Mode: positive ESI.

add_spectrum(id=1, z="1+", energy=53, pepmass=355.2622, moz=np.array([55.0547,67.0544,79.0545,81.0702,91.0545,93.0701,105.0703,117.0702,119.0857,128.0624,129.0699,131.0854,145.1018,355.2640]), y=np.array([0.27,0.24,0.27,0.23,0.62,0.21,0.40,0.14,0.22,0.18,0.20,0.17,0.17,1.00]), ann=["C4H7+","C5H7+","C6H7+","C6H9+","C7H7+","C7H9+","C8H9+","C9H9+","C9H11+","C10H8+•","C10H9+","C10H11+","C11H13+","C24H35O2+ (precursor)"])
Composition C24H35O2+; not identified further. Likely class: Steroids and steroid derivatives. Estimated probability 0.99. tR 1.6 min.

add_spectrum(id=2, z="1+", energy=53, pepmass=141.1019, moz=np.array([55.0547,58.0291,72.0811,100.0759,109.0268,119.0738,141.1026]), y=np.array([0.18,0.21,0.45,1.00,0.06,0.06,0.14]), ann=["C4H7+ (C3H6N2O lost)","C2H4NO+ (C5H9N lost)","C4H10N+ (C3H3NO lost)","C5H10NO+ (C2H3N lost)","","","C7H13N2O+ (precursor)"])
Composition C7H13N2O+; not identified further. Estimated probability 0.99. tR 2.4 min.

add_spectrum(id=3, z="1+", energy=53, pepmass=387.1062, moz=np.array([125.0156,152.0625,153.0703,165.0703,181.0650,209.0610,237.0552,283.0604,297.0769,311.0557,313.1077,326.0814,341.1031,387.1074]), y=np.array([0.16,0.30,0.26,0.17,0.39,0.31,0.46,0.72,0.18,0.18,0.42,0.21,0.96,1.00]), ann=["","C12H8+•","C12H9+","C13H9+","C13H9O+","C14H9O2+ (C6H10O6 lost)","C15H9O3+ (C5H10O5 lost)","C16H11O5+ (C4H8O3 lost)","C17H13O5+ (C3H6O3 lost)","C17H11O6+ (C3H8O2 lost)","C18H17O5+ (C2H2O3 lost)","","C19H17O6+ (CH2O2 lost)","C20H19O8+ (precursor)"])
Ion C20H19O8+, likely [M+H]+ of C20H18O8; structure open. Estimated probability 0.89. tR 1.5 min.

add_spectrum(id=4, z="1+", energy=53, pepmass=165.0098, moz=np.array([75.0232,89.0388,102.0465,115.0546,125.0155,128.0629,129.0704,130.0783,165.0109]), y=np.array([0.25,0.14,0.64,0.17,0.83,0.77,0.42,0.48,1.00]), ann=["","C7H5+ (C2HClO lost)","C8H6+•","","","","","","C9H6ClO+ (precursor)"])
Composition C9H6ClO+; not identified further. Possibly formed in the source. Estimated probability 0.97. tR 2.4 min.

add_spectrum(id=5, z="1+", energy=53, pepmass=110.0599, moz=np.array([52.9086,65.0389,80.8949,88.9509,92.0497,110.0604]), y=np.array([0.04,0.92,0.05,0.05,0.60,1.00]), ann=["","C5H5+ (CH3NO lost)","","","C6H6N+ (H2O lost)","C6H8NO+ (precursor)"])
Composition C6H8NO+; not identified further. Estimated probability 1.00. tR 2.5 min.

add_spectrum(id=6, z="1+", energy=53, pepmass=817.5802, moz=np.array([67.0546,79.0545,81.0702,91.0545,93.0702,95.0494,105.0702,107.0858,117.0702,119.0861,129.0701,131.0862,143.0862,817.5827]), y=np.array([0.54,0.58,0.50,0.96,0.36,0.25,1.00,0.26,0.29,0.44,0.40,0.24,0.28,0.36]), ann=["C5H7+","C6H7+","C6H9+","C7H7+","C7H9+","C6H7O+","C8H9+","C8H11+","C9H9+","C9H11+","C10H9+","C10H11+","C11H11+","C48H81O10+ (precursor)"])
Composition C48H81O10+; not identified further. Estimated probability 0.95. tR 1.6 min.
Candidates for C24H40O5 [2M+H]+, with the chance of each: cholic acid, CC(CCC(=O)O)C1CCC2C3C(O)CC4CC(O)CCC4(C)C3CC(O)C12C 0.17; 1,3,12-Trihydroxycholan-24-oic acid, CC(CCC(=O)O)C1CCC2C3CCC4CC(O)CC(O)C4(C)C3CC(O)C12C 0.11; 6a,12a-Dihydroxylithocholic acid, CC(CCC(=O)O)C1CCC2C3CC(O)C4CC(O)CCC4(C)C3CC(O)C12C 0.08; Cygnocholic acid, CC(CCC(=O)O)C1CC(O)C2C3C(O)CC4CC(O)CCC4(C)C3CCC12C 0.07; 1beta,3alpha,7alpha-Trihydroxy-5beta-cholan-24-oic Acid, CC(CCC(=O)O)C1CCC2C3C(O)CC4CC(O)CC(O)C4(C)C3CCC12C 0.07; something else 0.50

add_spectrum(id=7, z="1+", energy=53, pepmass=198.0757, moz=np.array([53.0391,65.0391,79.0545,80.0498,81.0702,95.0494,106.0656,109.0288,134.0607,152.0711,198.0763]), y=np.array([0.31,0.23,0.97,0.20,0.28,0.33,0.52,0.23,0.28,1.00,1.00]), ann=["C4H5+ (C5H7NO4 lost)","C5H5+ (C4H7NO4 lost)","C6H7+ (C3H5NO4 lost)","C5H6N+ (C4H6O4 lost)","C6H9+ (C3H3NO4 lost)","C6H7O+ (C3H5NO3 lost)","C7H8N+ (C2H4O4 lost)","C6H5O2+ (C3H7NO2 lost)","C8H8NO+ (CH2O2 + H2O lost)","C8H10NO2+ (CH2O2 lost)","C9H12NO4+ (precursor)"])
Ion C9H12NO4+, likely [M+H]+ of C9H11NO4; structure open. Estimated probability 0.79. tR 2.4 min.
Candidates for C9H11NO4 [M+H]+, with the chance of each: dopa, NC(Cc1ccc(O)c(O)c1)C(=O)O 0.07; 2-(4-hydroxy-3,5-dimethyl-6-oxo-1H-pyridin-2-yl)acetic acid, Cc1c(O)nc(CC(=O)O)c(C)c1O 0.05; CC=C1C=C(C(=O)O)NC(C(=O)O)C1 (in silico) 0.04; something else 0.84

add_spectrum(id=8, z="1+", energy=53, pepmass=219.1123, moz=np.array([53.0390,75.0725,83.0887,91.9511,103.0540,105.0701,115.0546,117.0574,160.0762,217.0819]), y=np.array([0.07,0.07,0.07,0.12,0.10,0.10,0.51,0.21,1.00,0.07]), ann=["C4H5+ (C8H10N2O2 lost)","","","","C8H7+ (C4H8N2O2 lost)","C8H9+ (C4H6N2O2 lost)","C9H7+ (C3H8N2O2 lost)","C8H7N+•","C10H10NO+ (C2H5NO lost)",""])
Composition C12H15N2O2+; not identified further. Likely class: Indoles and derivatives. Estimated probability 1.00. tR 1.7 min.

add_spectrum(id=9, z="1+", energy=53, pepmass=226.1432, moz=np.array([55.0547,67.0546,69.0702,84.0810,91.9505,94.0654,110.0603,111.0683,112.0764,124.0762,127.0125,152.1440,180.1388,226.1446]), y=np.array([0.17,0.17,0.24,0.12,0.10,0.11,0.60,0.27,0.11,0.46,0.14,0.17,0.27,1.00]), ann=["C4H7+ (C8H13NO3 lost)","C5H7+ (C7H13NO3 lost)","C5H9+ (C7H11NO3 lost)","C5H10N+ (C7H10O3 lost)","","C6H8N+ (C6H12O3 lost)","C6H8NO+ (C6H12O2 lost)","","C6H10NO+ (C6H10O2 lost)","C7H10NO+ (C5H10O2 lost)","","C10H18N+ (C2H2O3 lost)","C11H18NO+ (CH2O2 lost)","C12H20NO3+ (precursor)"])
Ion C12H20NO3+, likely [M+H]+ of C12H19NO3; structure open. Likely class: Carboxylic acids and derivatives. Estimated probability 0.89. tR 1.5 min.
Candidates for C12H19NO3 [M+H]+, with the chance of each: C=CC12CCC(=O)N1C(C(C)(C)C)OC2O 0.10; something else 0.90

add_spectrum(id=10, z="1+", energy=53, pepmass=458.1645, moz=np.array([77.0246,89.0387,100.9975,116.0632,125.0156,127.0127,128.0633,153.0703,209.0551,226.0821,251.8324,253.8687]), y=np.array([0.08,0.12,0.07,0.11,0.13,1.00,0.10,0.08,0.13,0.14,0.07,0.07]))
Unknown. tR 1.9 min.

add_spectrum(id=11, z="1+", energy=53, pepmass=139.0498, moz=np.array([53.0027,66.0342,93.0450,121.0400,139.0506]), y=np.array([0.01,0.22,0.72,1.00,0.03]), ann=["","C4H4N+ (C2H3NO2 lost)","C5H5N2+ (CH2O2 lost)","C6H5N2O+ (H2O lost)","C6H7N2O2+ (precursor)"])
Ion C6H7N2O2+, likely [M+H]+ of C6H6N2O2; structure open. Estimated probability 1.00. tR 1.8 min.
Candidates for C6H6N2O2 [M+H]+, with the chance of each: Urocanic acid, O=C(O)C=Cc1cnc[nH]1 0.35; 2-aminonicotinic acid, Nc1ncccc1C(=O)O 0.09; something else 0.56

add_spectrum(id=12, z="1+", energy=53, pepmass=279.1332, moz=np.array([53.0390,55.0547,67.0546,80.0497,82.0653,84.0810,94.0654,120.0811,122.0603,134.0969,146.0966,148.1124,175.1235,237.1235]), y=np.array([0.33,0.32,0.73,0.38,1.00,0.83,0.72,0.33,0.41,0.30,0.34,0.65,0.45,0.33]), ann=["C4H5+","C4H7+","C5H7+","C5H6N+ (C9H13NO4 lost)","C5H8N+ (C9H11NO4 lost)","C5H10N+ (C9H9NO4 lost)","C6H8N+ (C8H11NO4 lost)","C8H10N+ (C6H9NO4 lost)","C7H8NO+ (C7H11NO3 lost)","C9H12N+ (C5H7NO4 lost)","C10H12N+ (C4H7NO4 lost)","C10H14N+ (C4H5NO4 lost)","C11H15N2+ (C3H4O4 lost)","C12H17N2O3+ (C2H2O lost)"])
Composition C14H19N2O4+; not identified further. Another ion of the same compound would help confirm this. Estimated probability 0.95. tR 1.7 min.

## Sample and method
Source: Rattus norvegicus
MS platform: Thermo Q Exactive Orbitrap
Preparation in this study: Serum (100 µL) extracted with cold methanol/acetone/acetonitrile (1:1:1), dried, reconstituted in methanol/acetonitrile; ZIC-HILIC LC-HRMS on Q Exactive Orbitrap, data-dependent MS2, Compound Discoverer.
Treatment: fluoxetine
Material: serum
Dose: 15 mg/kg/day
Health: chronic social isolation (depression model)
Time: 3 weeks treatment
Study: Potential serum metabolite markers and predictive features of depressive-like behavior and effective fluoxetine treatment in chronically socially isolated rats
